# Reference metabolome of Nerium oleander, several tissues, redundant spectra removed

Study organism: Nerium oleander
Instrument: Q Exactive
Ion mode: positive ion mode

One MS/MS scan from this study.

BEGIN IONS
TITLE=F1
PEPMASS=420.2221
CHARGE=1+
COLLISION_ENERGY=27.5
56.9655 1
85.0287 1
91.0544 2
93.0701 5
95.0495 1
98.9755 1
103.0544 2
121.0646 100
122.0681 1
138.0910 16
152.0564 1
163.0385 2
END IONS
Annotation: Level 4: C19H30O9 | [M+NH4]+.
Assigned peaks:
- 93.0701: C7H9+
- 121.0646: C8H9O+
